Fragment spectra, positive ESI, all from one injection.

{"Spectrum": 1, "ParentMz": 179.1433, "PrecursorCharge": "1+", "mass": [79.055, 81.034, 81.070, 83.049, 83.086, 85.065, 91.054, 93.070, 95.049, 95.086, 97.065, 97.101, 99.081, 105.070, 107.086, 109.065, 109.101, 111.081, 113.096, 119.086, 121.101, 123.081, 133.101, 135.117, 137.096, 161.133, 179.143], "rel_int": [63.28, 18.35, 100.00, 36.57, 17.10, 2.87, 54.30, 48.54, 16.39, 85.11, 41.92, 3.60, 4.61, 34.33, 14.29, 11.72, 16.64, 12.29, 10.53, 43.87, 11.83, 6.59, 31.91, 12.83, 10.14, 32.23, 97.31], "assignment": ["C6H7+ (loss of C6H12O)", "C5H5O+ (loss of C7H14)", "C6H9+ (loss of C6H10O)", "C5H7O+ (loss of C7H12)", "C6H11+ (loss of C6H8O)", "", "C7H7+ (loss of C5H12O)", "C7H9+ (loss of C5H10O)", "C6H7O+ (loss of C6H12)", "C7H11+ (loss of C5H8O)", "C6H9O+ (loss of C6H10)", "", "C6H11O+ (loss of C6H8)", "C8H9+ (loss of C4H10O)", "C8H11+ (loss of C4H8O)", "C7H9O+ (loss of C5H10)", "C8H13+ (loss of C4H6O)", "C7H11O+ (loss of C5H8)", "C7H13O+ (loss of C5H6)", "C9H11+ (loss of C3H8O)", "C9H13+ (loss of C3H6O)", "C8H11O+ (loss of C4H8)", "C10H13+ (loss of C2H6O)", "C10H15+ (loss of C2H4O)", "C9H13O+ (loss of C3H6)", "C12H17+ (loss of H2O)", "C12H19O+ precursor"]}
Interpretation: Composition C12H19O+; not identified further. Retention 822 s.

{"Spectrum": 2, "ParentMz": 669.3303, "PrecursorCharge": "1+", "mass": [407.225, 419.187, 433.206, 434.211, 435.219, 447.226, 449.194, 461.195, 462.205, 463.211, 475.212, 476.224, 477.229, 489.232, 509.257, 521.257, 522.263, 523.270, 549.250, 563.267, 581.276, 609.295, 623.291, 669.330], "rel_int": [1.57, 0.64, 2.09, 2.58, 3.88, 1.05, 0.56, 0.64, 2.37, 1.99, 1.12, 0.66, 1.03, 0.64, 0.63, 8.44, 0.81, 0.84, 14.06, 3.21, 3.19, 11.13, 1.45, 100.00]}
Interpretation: No annotation. Retention 825 s.

{"Spectrum": 3, "ParentMz": 393.2794, "PrecursorCharge": "1+", "mass": [79.055, 81.070, 91.054, 93.070, 95.049, 95.086, 105.070, 107.086, 109.065, 109.101, 119.086, 121.065, 121.101, 131.086, 133.101, 135.081, 135.117, 143.086, 145.101, 147.117, 157.102, 159.117, 161.096, 169.101, 171.117, 173.133, 347.259, 375.291], "rel_int": [34.16, 63.09, 41.16, 91.11, 55.91, 66.94, 79.98, 68.95, 29.59, 34.11, 100.00, 24.52, 49.73, 39.55, 60.84, 39.14, 40.55, 35.18, 77.78, 32.91, 61.52, 61.13, 24.98, 25.32, 29.44, 28.20, 48.22, 63.77], "assignment": ["C6H7+", "C6H9+", "C7H7+", "C7H9+", "C6H7O+", "C7H11+", "C8H9+", "C8H11+", "C7H9O+", "C8H13+", "C9H11+", "C8H9O+", "C9H13+", "C10H11+", "C10H13+", "C9H11O+", "C10H15+", "C11H11+", "C11H13+", "C11H15+", "C12H13+", "C12H15+", "C11H13O+", "C13H13+", "C13H15+", "C13H17+", "", ""]}
Interpretation: Likely formula C27H36O2 ([M+H]+, ion C27H37O2+). Retention 821 s.
Chance of each structure for C27H36O2 [M+H]+: 3-hydroxy-10'-apo-alpha-carotenal, CC(C=CC=O)=CC=CC=C(C)C=CC=C(C)C=CC1C(C)=CC(O)CC1(C)C (37%) | not listed (63%)

{"Spectrum": 4, "ParentMz": 407.3165, "PrecursorCharge": "1+", "mass": [79.055, 81.070, 91.054, 93.070, 95.086, 97.065, 101.096, 105.070, 107.086, 109.065, 119.086, 121.101, 123.081, 133.101, 135.081, 139.075, 145.101, 149.096, 149.133, 165.091, 177.128, 179.143, 181.159, 191.143, 209.154, 329.248, 361.275, 375.290], "rel_int": [5.26, 8.08, 3.89, 12.67, 7.19, 3.76, 6.87, 4.17, 15.37, 7.95, 4.53, 7.69, 6.35, 4.10, 32.74, 3.78, 4.39, 5.69, 4.86, 6.56, 16.33, 5.88, 5.22, 6.23, 5.18, 5.50, 9.48, 100.00], "assignment": ["C6H7+", "C6H9+", "", "C7H9+", "C7H11+", "", "C6H13O+", "C8H9+", "C8H11+", "C7H9O+", "C9H11+", "C9H13+", "C8H11O+", "C10H13+", "C9H11O+", "", "C11H13+", "C10H13O+", "C11H17+", "C10H13O2+", "C12H17O+", "C12H19O+", "C12H21O+", "C13H19O+", "C13H21O2+ (loss of C12H22O2)", "C22H33O2+ (loss of C3H10O2)", "C23H37O3+ (loss of C2H6O)", "C24H39O3+ (loss of CH4O)"]}
Interpretation: Composition C25H43O4+; not identified further. Retention 821 s.

{"Spectrum": 5, "ParentMz": 251.2008, "PrecursorCharge": "1+", "mass": [79.055, 81.070, 91.054, 93.070, 95.049, 95.086, 97.065, 105.070, 107.086, 109.065, 109.101, 117.070, 119.086, 121.065, 121.101, 123.081, 131.086, 135.117, 145.102, 147.081, 159.117, 163.112, 163.149, 187.112, 187.148, 205.123, 205.159, 251.202], "rel_int": [16.78, 62.11, 8.56, 17.44, 100.00, 79.93, 5.06, 10.03, 19.36, 7.46, 29.27, 6.11, 13.61, 6.98, 24.34, 13.22, 11.03, 10.03, 28.76, 13.66, 11.13, 34.50, 8.58, 9.85, 22.42, 8.60, 12.96, 9.52], "assignment": ["C6H7+ (loss of C10H20O2)", "C6H9+ (loss of C10H18O2)", "C7H7+ (loss of C9H20O2)", "C7H9+ (loss of C9H18O2)", "C6H7O+ (loss of C10H20O)", "C7H11+ (loss of C9H16O2)", "C6H9O+ (loss of C10H18O)", "C8H9+ (loss of C8H18O2)", "C8H11+ (loss of C8H16O2)", "C7H9O+ (loss of C9H18O)", "C8H13+ (loss of C8H14O2)", "C9H9+ (loss of C7H18O2)", "C9H11+ (loss of C7H16O2)", "C8H9O+ (loss of C8H18O)", "C9H13+ (loss of C7H14O2)", "C8H11O+ (loss of C8H16O)", "C10H11+ (loss of C6H16O2)", "C10H15+ (loss of C6H12O2)", "", "", "", "C11H15O+ (loss of C5H12O)", "C12H19+ (loss of C4H8O2)", "", "C14H19+ (loss of C2H8O2)", "", "C14H21O+ (loss of C2H6O)", "C16H27O2+ precursor"]}
Interpretation: Likely formula C16H26O2 ([M+H]+, ion C16H27O2+). Retention 825 s.

{"Spectrum": 6, "ParentMz": 265.2162, "PrecursorCharge": "1+", "mass": [79.055, 81.070, 83.086, 85.065, 91.054, 93.070, 95.086, 97.065, 105.070, 107.086, 109.101, 119.086, 121.101, 123.081, 123.117, 131.086, 133.101, 135.117, 137.096, 145.101, 149.096, 159.117, 163.112, 173.133, 177.164, 201.164, 219.175, 265.217], "rel_int": [11.99, 100.00, 3.36, 2.10, 3.62, 11.79, 67.38, 2.01, 4.17, 11.27, 30.93, 6.74, 14.39, 3.91, 9.05, 6.30, 4.70, 16.13, 4.14, 9.36, 2.31, 6.49, 3.63, 3.55, 4.80, 23.79, 18.09, 18.43], "assignment": ["C6H7+ (loss of C11H22O2)", "C6H9+ (loss of C11H20O2)", "", "", "", "C7H9+ (loss of C10H20O2)", "C7H11+ (loss of C10H18O2)", "", "C8H9+ (loss of C9H20O2)", "C8H11+ (loss of C9H18O2)", "C8H13+ (loss of C9H16O2)", "C9H11+ (loss of C8H18O2)", "C9H13+ (loss of C8H16O2)", "", "C9H15+ (loss of C8H14O2)", "C10H11+ (loss of C7H18O2)", "C10H13+ (loss of C7H16O2)", "C10H15+ (loss of C7H14O2)", "C9H13O+ (loss of C8H16O)", "C11H13+ (loss of C6H16O2)", "", "", "", "", "C13H21+ (loss of C4H8O2)", "C15H21+ (loss of C2H8O2)", "C15H23O+ (loss of C2H6O)", "C17H29O2+ precursor"]}
Interpretation: Composition C17H29O2+; not identified further. Retention 823 s.

{"Spectrum": 7, "ParentMz": 241.1953, "PrecursorCharge": "1+", "mass": [79.055, 81.070, 83.086, 91.054, 93.070, 95.086, 105.070, 107.086, 117.070, 119.086, 121.102, 129.070, 131.086, 133.101, 135.117, 143.086, 145.101, 147.117, 149.133, 157.102, 159.117, 171.117, 173.133, 185.133, 195.139, 199.149, 213.164, 241.196], "rel_int": [8.01, 16.92, 5.80, 7.07, 14.71, 9.97, 6.53, 7.96, 15.20, 6.95, 6.52, 8.33, 21.46, 13.26, 5.85, 13.50, 15.55, 6.57, 8.78, 18.63, 44.36, 29.49, 23.10, 30.93, 4.71, 20.58, 5.65, 100.00], "assignment": ["C6H7+ (loss of C12H18)", "C6H9+ (loss of C12H16)", "C6H11+ (loss of C12H14)", "C7H7+ (loss of C11H18)", "C7H9+ (loss of C11H16)", "C7H11+ (loss of C11H14)", "C8H9+ (loss of C10H16)", "C8H11+ (loss of C10H14)", "C9H9+ (loss of C9H16)", "C9H11+ (loss of C9H14)", "C9H13+ (loss of C9H12)", "C10H9+ (loss of C8H16)", "C10H11+ (loss of C8H14)", "C10H13+ (loss of C8H12)", "C10H15+ (loss of C8H10)", "C11H11+ (loss of C7H14)", "C11H13+ (loss of C7H12)", "C11H15+ (loss of C7H10)", "C11H17+ (loss of C7H8)", "C12H13+ (loss of C6H12)", "C12H15+ (loss of C6H10)", "C13H15+ (loss of C5H10)", "C13H17+ (loss of C5H8)", "C14H17+ (loss of C4H8)", "", "C15H19+ (loss of C3H6)", "C16H21+ (loss of C2H4)", "C18H25+ precursor"]}
Interpretation: Composition C18H25+; not identified further. Retention 823 s.

{"Spectrum": 8, "ParentMz": 364.2852, "PrecursorCharge": "1+", "mass": [79.055, 81.070, 91.054, 93.070, 95.086, 98.097, 105.070, 107.086, 109.101, 119.086, 121.101, 131.086, 133.101, 135.117, 147.117, 149.133, 154.123, 159.117, 161.133, 164.144, 177.128, 200.165, 259.206, 276.232, 305.248, 318.243, 322.275, 364.286], "rel_int": [13.39, 15.82, 6.47, 18.99, 13.43, 4.57, 6.51, 12.81, 6.63, 6.45, 10.78, 3.03, 7.32, 9.95, 6.02, 6.18, 8.53, 3.24, 3.15, 4.79, 2.94, 4.29, 5.08, 4.14, 4.36, 2.80, 15.61, 100.00], "assignment": ["C6H7+", "C6H9+", "C7H7+", "C7H9+", "C7H11+", "C6H12N+", "C8H9+", "C8H11+", "C8H13+", "C9H11+", "C9H13+", "C10H11+", "C10H13+", "C10H15+", "C11H15+", "C11H17+", "C9H16NO+", "C12H15+", "C12H17+", "C11H18N+", "C12H17O+ (loss of C10H21NO2)", "C11H22NO2+ (loss of C11H16O)", "C18H27O+ (loss of C4H11NO2)", "C18H30NO+ (loss of C4H8O2)", "C20H33O2+ (loss of C2H5NO)", "C20H32NO2+ (loss of C2H6O)", "C20H36NO2+ (loss of C2H2O)", "C22H38NO3+ precursor"]}
Interpretation: Composition C22H38NO3+; not identified further. Retention 822 s.

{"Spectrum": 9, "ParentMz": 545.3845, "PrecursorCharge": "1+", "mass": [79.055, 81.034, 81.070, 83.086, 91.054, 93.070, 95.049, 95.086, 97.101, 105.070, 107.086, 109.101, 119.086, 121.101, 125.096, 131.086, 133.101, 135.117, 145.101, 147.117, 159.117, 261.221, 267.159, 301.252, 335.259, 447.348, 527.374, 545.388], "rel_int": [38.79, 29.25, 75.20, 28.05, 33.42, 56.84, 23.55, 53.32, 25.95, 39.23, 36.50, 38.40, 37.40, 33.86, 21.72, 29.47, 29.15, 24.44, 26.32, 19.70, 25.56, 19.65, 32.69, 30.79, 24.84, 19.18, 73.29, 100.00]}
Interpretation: Not annotated. Retention 834 s.

{"Spectrum": 10, "ParentMz": 311.2579, "PrecursorCharge": "1+", "mass": [71.086, 79.055, 81.070, 83.086, 85.101, 93.070, 95.086, 97.065, 97.101, 107.086, 109.101, 111.081, 111.117, 113.964, 121.102, 123.117, 125.096, 125.133, 131.974, 135.117, 137.133, 139.112, 149.133, 163.149, 219.211, 225.981, 237.111, 311.258], "rel_int": [11.00, 4.57, 13.00, 45.17, 6.85, 6.29, 10.89, 5.41, 41.16, 4.52, 4.45, 2.99, 10.74, 1.08, 9.20, 1.28, 2.36, 2.48, 0.90, 6.87, 0.95, 1.25, 3.19, 1.10, 1.48, 1.17, 1.02, 100.00], "assignment": ["C5H11+", "C6H7+", "C6H9+", "C6H11+", "C6H13+", "C7H9+", "C7H11+", "C6H9O+", "C7H13+", "C8H11+", "C8H13+", "C7H11O+", "C8H15+", "", "C9H13+ (loss of C10H22O3)", "", "C8H13O+ (loss of C11H22O2)", "C9H17+ (loss of C10H18O3)", "", "C10H15+ (loss of C9H20O3)", "", "", "C11H17+ (loss of C8H18O3)", "", "", "", "", "C19H35O3+ precursor"]}
Interpretation: Composition C19H35O3+; not identified further. Class: Glycerolipids. Retention 827 s.

{"Spectrum": 11, "ParentMz": 384.3118, "PrecursorCharge": "1+", "mass": [79.055, 81.070, 83.086, 85.065, 91.054, 93.070, 95.049, 95.086, 97.065, 105.070, 107.086, 109.101, 117.070, 119.086, 121.101, 127.112, 131.086, 133.101, 135.117, 145.101, 147.117, 149.133, 159.117, 163.112, 173.118, 173.133, 177.127, 275.201], "rel_int": [52.59, 100.00, 19.45, 44.29, 49.63, 77.20, 20.41, 56.35, 20.73, 55.81, 49.44, 34.74, 24.30, 56.69, 36.62, 18.70, 30.88, 51.12, 31.69, 28.00, 32.28, 22.16, 38.96, 21.68, 18.46, 18.33, 19.71, 46.58], "assignment": ["C6H7+", "C6H9+", "C6H11+", "C5H9O+", "C7H7+", "C7H9+", "C6H7O+", "C7H11+", "C6H9O+", "C8H9+", "C8H11+", "C8H13+", "C9H9+", "C9H11+", "C9H13+", "C8H15O+", "C10H11+", "C10H13+", "C10H15+", "C11H13+", "C11H15+", "C11H17+", "C12H15+", "C11H15O+", "C9H17O3+", "C13H17+", "C12H17O+", ""]}
Interpretation: Composition C22H42NO4+; not identified further. Another ion of the same compound would help confirm this. Retention 822 s.

{"Spectrum": 12, "ParentMz": 375.2906, "PrecursorCharge": "1+", "mass": [79.055, 81.070, 91.054, 93.070, 95.086, 97.065, 105.070, 107.086, 109.065, 109.101, 119.086, 121.101, 123.081, 131.086, 133.101, 135.081, 135.117, 143.086, 145.101, 147.117, 149.096, 157.102, 159.117, 161.096, 177.128, 191.144, 329.248, 375.291], "rel_int": [4.83, 10.05, 6.10, 7.81, 6.64, 4.24, 8.15, 8.25, 8.29, 4.03, 8.92, 7.77, 5.97, 4.07, 5.66, 79.15, 4.12, 2.85, 7.63, 4.55, 6.43, 4.17, 4.85, 7.51, 40.41, 5.94, 5.29, 100.00], "assignment": ["C6H7+", "C6H9+", "C7H7+", "C7H9+", "C7H11+", "C6H9O+", "C8H9+", "C8H11+", "C7H9O+", "C8H13+", "C9H11+", "C9H13+", "C8H11O+", "C10H11+", "C10H13+", "C9H11O+", "C10H15+", "", "C11H13+", "C11H15+", "C10H13O+", "C12H13+", "C12H15+", "C11H13O+", "C12H17O+ (loss of C12H22O2)", "C13H19O+ (loss of C11H20O2)", "C22H33O2+ (loss of C2H6O)", "C24H39O3+ precursor"]}
Interpretation: Composition C24H39O3+; not identified further. Retention 821 s.

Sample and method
Species named by the depositors: Solanum lycopersicum
Acquired on: Q Exactive
Run details: extract: methanol-water (1:1); material: soil; method: Scherzo column, positive ESI, Q Exactive
Project: Tomato Endophyte Positive Mode
